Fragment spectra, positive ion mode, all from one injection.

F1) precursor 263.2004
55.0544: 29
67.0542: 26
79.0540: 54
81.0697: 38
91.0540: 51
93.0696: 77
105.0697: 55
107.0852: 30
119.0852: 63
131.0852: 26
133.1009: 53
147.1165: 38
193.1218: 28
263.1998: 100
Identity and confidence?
The ion is C17H27O2+. Confidence 1.00. RT = 6.8 min.
Assigned peaks: 55.0544 C4H7+ | 67.0542 C5H7+ | 79.0540 C6H7+ | 81.0697 C6H9+ | 91.0540 C7H7+ | 93.0696 C7H9+ | 105.0697 C8H9+ | 107.0852 C8H11+ | 119.0852 C9H11+ | 131.0852 C10H11+ | 133.1009 C10H13+ | 147.1165 C11H15+ | 193.1218 C12H17O2+ loss of C5H10 | 263.1998 precursor

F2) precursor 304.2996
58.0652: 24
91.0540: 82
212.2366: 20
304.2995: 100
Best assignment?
Benzododecinium, CCCCCCCCCCCC[N+](C)(C)Cc1ccccc1 or a close isomer (C21H38N, [M]+). Class: Benzene and substituted derivatives. Confidence 0.97. RT = 6.8 min.
Assigned peaks: 58.0652 C3H8N+ | 91.0540 C7H7+ | 212.2366 C14H30N+ loss of C7H8 | 304.2995 precursor
Possible structures for C21H38N [M]+ (probability): Benzododecinium, CCCCCCCCCCCC[N+](C)(C)Cc1ccccc1, p=97% | not listed, p=3%

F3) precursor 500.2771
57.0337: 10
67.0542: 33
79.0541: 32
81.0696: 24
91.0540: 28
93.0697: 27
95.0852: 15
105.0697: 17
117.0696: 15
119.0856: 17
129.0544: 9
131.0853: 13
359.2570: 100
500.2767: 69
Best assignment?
Level 3: LPE 20:5 | C25H42NO7P | [M+H]+. Double-bond position and branching are not determined. RT = 6.9 min.
Assigned peaks: 57.0337 C3H5O+ | 67.0542 C5H7+ | 79.0541 C6H7+ | 81.0696 C6H9+ | 91.0540 C7H7+ | 93.0697 C7H9+ | 95.0852 C7H11+ | 105.0697 C8H9+ | 117.0696 C9H9+ | 119.0856 C9H11+ | 129.0544 C6H9O3+ | 131.0853 C10H11+ | 359.2570 C23H35O3+ | 500.2767 precursor

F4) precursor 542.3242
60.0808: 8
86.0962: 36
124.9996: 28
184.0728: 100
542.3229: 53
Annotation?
Level 3: LPC 20:5 | C28H48NO7P | [M+H]+. RT = 6.9 min.
Assigned peaks: 60.0808 C3H10N+ | 86.0962 C5H12N+ | 124.9996 C2H6O4P+ | 184.0728 C5H15NO4P+ | 542.3229 precursor

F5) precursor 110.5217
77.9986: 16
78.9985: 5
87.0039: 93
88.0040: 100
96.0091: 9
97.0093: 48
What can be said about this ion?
Not annotated. RT = 6.9 min

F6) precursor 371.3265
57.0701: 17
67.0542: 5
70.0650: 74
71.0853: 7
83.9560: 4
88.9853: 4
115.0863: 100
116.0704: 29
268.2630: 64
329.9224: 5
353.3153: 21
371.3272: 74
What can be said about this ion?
The ion is C21H43N2O3+. Class: Carboxylic acids and derivatives. Confidence 1.00. RT = 6.9 min.
Assigned peaks: 57.0701 C4H9+ | 67.0542 C5H7+ | 70.0650 C4H8N+ | 71.0853 C5H11+ | 115.0863 C5H11N2O+ | 116.0704 C5H10NO2+ | 268.2630 C17H34NO+ | 353.3153 C21H41N2O2+ loss of H2O | 371.3272 precursor

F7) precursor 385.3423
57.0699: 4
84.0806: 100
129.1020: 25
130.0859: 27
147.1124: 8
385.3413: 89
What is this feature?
[M+H]+, C22H44N2O3, CCCCCCCCCCCCCCCC(=O)NC(CCCCN)C(=O)O, Lys-C16:0 [level 2] Ambiguous: CCCCCCCCCCCCCCCC(=O)NCCCCC(N)C(=O)O fits too. (Carboxylic acids and derivatives). RT = 6.9 min.
Assigned peaks: 57.0699 C4H9+ | 84.0806 C5H10N+ | 129.1020 C6H13N2O+ | 130.0859 C6H12NO2+ | 147.1124 C6H15N2O2+ | 385.3413 precursor

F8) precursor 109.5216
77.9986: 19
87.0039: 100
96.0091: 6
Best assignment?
No annotation. RT = 6.9 min

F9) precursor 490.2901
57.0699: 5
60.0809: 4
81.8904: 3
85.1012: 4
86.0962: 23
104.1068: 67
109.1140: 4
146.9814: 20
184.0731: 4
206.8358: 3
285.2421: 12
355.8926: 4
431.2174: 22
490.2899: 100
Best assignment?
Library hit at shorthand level: LPC 14:0 | C22H46NO7P | [M+Na]+. (lysophosphatidylcholine). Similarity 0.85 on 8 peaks. RT = 6.9 min.
Assigned peaks: 57.0699 C4H9+ | 60.0809 C3H10N+ | 85.1012 C6H13+ | 86.0962 C5H12N+ | 104.1068 C5H14NO+ | 146.9814 C2H5NaO4P+ | 285.2421 C17H33O3+ | 431.2174 C19H37NaO7P+ loss of C3H9N | 490.2899 precursor

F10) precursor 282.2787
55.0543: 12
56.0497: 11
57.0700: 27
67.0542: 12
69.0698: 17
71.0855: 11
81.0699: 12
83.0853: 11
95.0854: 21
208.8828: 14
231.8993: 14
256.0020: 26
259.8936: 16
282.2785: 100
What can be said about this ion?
The ion is C18H36NO+. Confidence 0.99. RT = 7.0 min.
Assigned peaks: 55.0543 C4H7+ | 56.0497 C3H6N+ | 57.0700 C4H9+ | 67.0542 C5H7+ | 69.0698 C5H9+ | 71.0855 C5H11+ | 81.0699 C6H9+ | 83.0853 C6H11+ | 95.0854 C7H11+ | 282.2785 precursor

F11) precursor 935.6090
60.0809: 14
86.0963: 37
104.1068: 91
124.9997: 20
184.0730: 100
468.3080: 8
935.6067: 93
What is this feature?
The ion is C44H93N2O14P2+. Class: Glycerophospholipids. Confidence 0.98. RT = 7.0 min.
Assigned peaks: 60.0809 C3H10N+ | 86.0963 C5H12N+ | 104.1068 C5H14NO+ | 124.9997 C2H6O4P+ | 184.0730 C5H15NO4P+ | 468.3080 C22H47NO7P+ | 935.6067 precursor

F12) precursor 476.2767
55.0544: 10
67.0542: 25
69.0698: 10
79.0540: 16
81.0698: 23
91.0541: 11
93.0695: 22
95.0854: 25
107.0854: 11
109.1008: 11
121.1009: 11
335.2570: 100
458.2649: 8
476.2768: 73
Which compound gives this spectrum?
Fragments are those of a lysophosphatidylethanolamine. Mass fits LPE 18:3, C23H42NO7P, as [M+H]+. RT = 7.0 min.
Assigned peaks: 55.0544 C4H7+ | 67.0542 C5H7+ | 69.0698 C5H9+ | 79.0540 C6H7+ | 81.0698 C6H9+ | 91.0541 C7H7+ | 93.0695 C7H9+ | 95.0854 C7H11+ | 107.0854 C8H11+ | 109.1008 C8H13+ | 121.1009 C9H13+ | 335.2570 C21H35O3+ | 458.2649 C23H41NO6P+ loss of H2O | 476.2768 precursor

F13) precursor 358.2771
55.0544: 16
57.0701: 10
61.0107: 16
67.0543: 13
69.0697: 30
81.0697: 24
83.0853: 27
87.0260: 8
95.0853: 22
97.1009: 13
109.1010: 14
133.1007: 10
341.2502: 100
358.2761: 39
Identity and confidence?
Level 4: C20H39NO2S | [M+H]+. RT = 7.0 min.
Assigned peaks: 55.0544 C4H7+ | 57.0701 C4H9+ | 61.0107 C2H5S+ | 67.0543 C5H7+ | 69.0697 C5H9+ | 81.0697 C6H9+ | 83.0853 C6H11+ | 87.0260 C4H7S+ | 95.0853 C7H11+ | 97.1009 C7H13+ | 109.1010 C8H13+ | 133.1007 C10H13+ | 341.2502 C20H37O2S+ loss of NH3 | 358.2761 precursor

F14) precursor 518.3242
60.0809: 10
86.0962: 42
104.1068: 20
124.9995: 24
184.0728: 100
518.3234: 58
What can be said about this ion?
Lipid: LPC 18:3 (C26H48NO7P, [M+H]+). The chain is known only by its carbons and double bonds. RT = 7.0 min.
Assigned peaks: 60.0809 C3H10N+ | 86.0962 C5H12N+ | 104.1068 C5H14NO+ | 124.9995 C2H6O4P+ | 184.0728 C5H15NO4P+ | 518.3234 precursor

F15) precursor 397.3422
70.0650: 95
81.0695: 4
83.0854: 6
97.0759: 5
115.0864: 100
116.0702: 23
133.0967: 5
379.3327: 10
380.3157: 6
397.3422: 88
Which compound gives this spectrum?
C23H45N2O3+; most likely C23H44N2O3 as [M+H]+. No structure assigned. Class: Carboxylic acids and derivatives. Confidence 0.97. RT = 7.0 min.
Assigned peaks: 70.0650 C4H8N+ | 81.0695 C6H9+ | 83.0854 C6H11+ | 97.0759 C5H9N2+ | 115.0864 C5H11N2O+ | 116.0702 C5H10NO2+ | 133.0967 C5H13N2O2+ | 380.3157 C23H42NO3+ loss of NH3 | 397.3422 precursor

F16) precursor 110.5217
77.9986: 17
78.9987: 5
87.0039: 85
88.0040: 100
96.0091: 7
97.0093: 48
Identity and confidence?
Unassigned. RT = 7.0 min

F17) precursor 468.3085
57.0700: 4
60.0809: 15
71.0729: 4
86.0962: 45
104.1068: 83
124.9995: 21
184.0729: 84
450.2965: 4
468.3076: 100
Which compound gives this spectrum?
Level 3: LPC 14:0 | C22H46NO7P | [M+H]+. The spectrum gives chain length, not branching or attachment site. RT = 7.1 min.
Assigned peaks: 57.0700 C4H9+ | 60.0809 C3H10N+ | 86.0962 C5H12N+ | 104.1068 C5H14NO+ | 124.9995 C2H6O4P+ | 184.0729 C5H15NO4P+ | 450.2965 C22H45NO6P+ loss of H2O | 468.3076 precursor

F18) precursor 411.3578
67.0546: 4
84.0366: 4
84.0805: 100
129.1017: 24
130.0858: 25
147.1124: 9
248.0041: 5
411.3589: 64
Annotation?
C24H47N2O3+; most likely C24H46N2O3 as [M+H]+. No structure assigned. Class: Carboxylic acids and derivatives. Confidence 1.00. RT = 7.1 min.
Assigned peaks: 67.0546 C5H7+ | 84.0805 C5H10N+ | 129.1017 C6H13N2O+ | 130.0858 C6H12NO2+ | 147.1124 C6H15N2O2+ | 411.3589 precursor

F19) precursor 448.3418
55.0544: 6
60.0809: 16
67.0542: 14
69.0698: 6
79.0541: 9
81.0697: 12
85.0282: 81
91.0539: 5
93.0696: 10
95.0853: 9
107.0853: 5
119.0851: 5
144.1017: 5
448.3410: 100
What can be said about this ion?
CAR 20:4, C27H45NO4, [M+H]+ (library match). The chain is known only by its carbons and double bonds. Class: acylcarnitine. RT = 7.1 min.
Assigned peaks: 55.0544 C4H7+ | 60.0809 C3H10N+ | 67.0542 C5H7+ | 69.0698 C5H9+ | 79.0541 C6H7+ | 81.0697 C6H9+ | 85.0282 C4H5O2+ | 91.0539 C7H7+ | 93.0696 C7H9+ | 95.0853 C7H11+ | 107.0853 C8H11+ | 119.0851 C9H11+ | 144.1017 C7H14NO2+ | 448.3410 precursor

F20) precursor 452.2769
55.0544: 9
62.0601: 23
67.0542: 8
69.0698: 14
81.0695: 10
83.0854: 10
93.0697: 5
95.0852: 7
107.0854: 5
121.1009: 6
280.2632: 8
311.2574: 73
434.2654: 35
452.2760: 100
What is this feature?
Fragments are those of a lysophosphatidylethanolamine. Mass fits LPE 16:1, C21H42NO7P, as [M+H]+. RT = 7.1 min.
Assigned peaks: 55.0544 C4H7+ | 62.0601 C2H8NO+ | 67.0542 C5H7+ | 69.0698 C5H9+ | 81.0695 C6H9+ | 83.0854 C6H11+ | 93.0697 C7H9+ | 95.0852 C7H11+ | 107.0854 C8H11+ | 121.1009 C9H13+ | 280.2632 C18H34NO+ | 311.2574 C19H35O3+ | 434.2654 C21H41NO6P+ loss of H2O | 452.2760 precursor

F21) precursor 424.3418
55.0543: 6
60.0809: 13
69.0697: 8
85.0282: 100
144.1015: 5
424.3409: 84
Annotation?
The ion is C25H46NO4+. Class: Fatty Acyls. Confidence 1.00. RT = 7.1 min.
Assigned peaks: 55.0543 C4H7+ | 60.0809 C3H10N+ | 69.0697 C5H9+ | 85.0282 C4H5O2+ | 144.1015 C7H14NO2+ | 424.3409 precursor

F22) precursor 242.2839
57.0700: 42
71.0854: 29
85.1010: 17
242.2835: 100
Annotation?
The ion is C16H36N+. Class: Organonitrogen compounds. Confidence 1.00. RT = 7.1 min.
Assigned peaks: 57.0700 C4H9+ | 71.0854 C5H11+ | 85.1010 C6H13+ | 242.2835 precursor

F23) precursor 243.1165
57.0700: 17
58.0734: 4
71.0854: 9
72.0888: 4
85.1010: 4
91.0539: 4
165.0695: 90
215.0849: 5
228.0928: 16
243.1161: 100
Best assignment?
The ion is C19H15+. Class: Triphenyl compounds. Confidence 1.00. RT = 7.1 min.
Assigned peaks: 91.0539 C7H7+ | 165.0695 C13H9+ loss of C6H6 | 215.0849 C17H11+ loss of C2H4 | 228.0928 C18H12+• | 243.1161 precursor

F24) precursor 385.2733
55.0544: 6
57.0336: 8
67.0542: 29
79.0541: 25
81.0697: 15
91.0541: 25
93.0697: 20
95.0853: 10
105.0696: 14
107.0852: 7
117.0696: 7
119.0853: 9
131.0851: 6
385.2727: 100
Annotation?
The ion is C25H37O3+. Confidence 0.99. RT = 7.2 min.
Assigned peaks: 55.0544 C4H7+ | 57.0336 C3H5O+ | 67.0542 C5H7+ | 79.0541 C6H7+ | 81.0697 C6H9+ | 91.0541 C7H7+ | 93.0697 C7H9+ | 95.0853 C7H11+ | 105.0696 C8H9+ | 107.0852 C8H11+ | 117.0696 C9H9+ | 119.0853 C9H11+ | 131.0851 C10H11+ | 385.2727 precursor

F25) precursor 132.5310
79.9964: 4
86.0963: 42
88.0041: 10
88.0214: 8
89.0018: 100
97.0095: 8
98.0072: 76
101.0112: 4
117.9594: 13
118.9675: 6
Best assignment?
No confident match or formula. RT = 7.2 min

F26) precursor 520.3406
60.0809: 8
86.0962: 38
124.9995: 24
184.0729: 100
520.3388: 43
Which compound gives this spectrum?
[M+H]+ of LPC 18:2, C26H50NO7P (rule-based lipid annotation). Double-bond position and branching are not determined. RT = 7.2 min.
Assigned peaks: 60.0809 C3H10N+ | 86.0962 C5H12N+ | 124.9995 C2H6O4P+ | 184.0729 C5H15NO4P+ | 520.3388 precursor

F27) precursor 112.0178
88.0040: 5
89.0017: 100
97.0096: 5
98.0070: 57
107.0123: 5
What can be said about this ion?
Not annotated. RT = 7.2 min

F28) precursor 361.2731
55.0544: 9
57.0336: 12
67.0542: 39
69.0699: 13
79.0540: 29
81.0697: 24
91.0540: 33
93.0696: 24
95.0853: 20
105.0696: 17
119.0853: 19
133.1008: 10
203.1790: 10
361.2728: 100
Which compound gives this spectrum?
The ion is C23H37O3+. Confidence 1.00. RT = 7.2 min.
Assigned peaks: 55.0544 C4H7+ | 57.0336 C3H5O+ | 67.0542 C5H7+ | 69.0699 C5H9+ | 79.0540 C6H7+ | 81.0697 C6H9+ | 91.0540 C7H7+ | 93.0696 C7H9+ | 95.0853 C7H11+ | 105.0696 C8H9+ | 119.0853 C9H11+ | 133.1008 C10H13+ | 203.1790 C15H23+ | 361.2728 precursor

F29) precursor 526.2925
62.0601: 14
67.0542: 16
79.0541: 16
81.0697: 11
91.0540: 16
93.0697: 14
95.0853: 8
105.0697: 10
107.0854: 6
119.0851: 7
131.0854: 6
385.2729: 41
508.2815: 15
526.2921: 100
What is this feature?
LPE 22:6, C27H44NO7P, [M+H]+; lysophosphatidylethanolamine by its class-specific fragments. RT = 7.2 min.
Assigned peaks: 62.0601 C2H8NO+ | 67.0542 C5H7+ | 79.0541 C6H7+ | 81.0697 C6H9+ | 91.0540 C7H7+ | 93.0697 C7H9+ | 95.0853 C7H11+ | 105.0697 C8H9+ | 107.0854 C8H11+ | 119.0851 C9H11+ | 131.0854 C10H11+ | 385.2729 C25H37O3+ | 508.2815 C27H43NO6P+ loss of H2O | 526.2921 precursor

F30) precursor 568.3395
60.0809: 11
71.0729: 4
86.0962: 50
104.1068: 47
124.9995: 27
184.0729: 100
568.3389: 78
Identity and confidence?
lysophosphatidylcholine; LPC 22:6; C30H50NO7P; [M+H]+. Double-bond position and branching are not determined. RT = 7.3 min.
Assigned peaks: 60.0809 C3H10N+ | 86.0962 C5H12N+ | 104.1068 C5H14NO+ | 124.9995 C2H6O4P+ | 184.0729 C5H15NO4P+ | 568.3389 precursor

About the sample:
Organism: Mus musculus
Mass spectrometer: Q Exactive
Study: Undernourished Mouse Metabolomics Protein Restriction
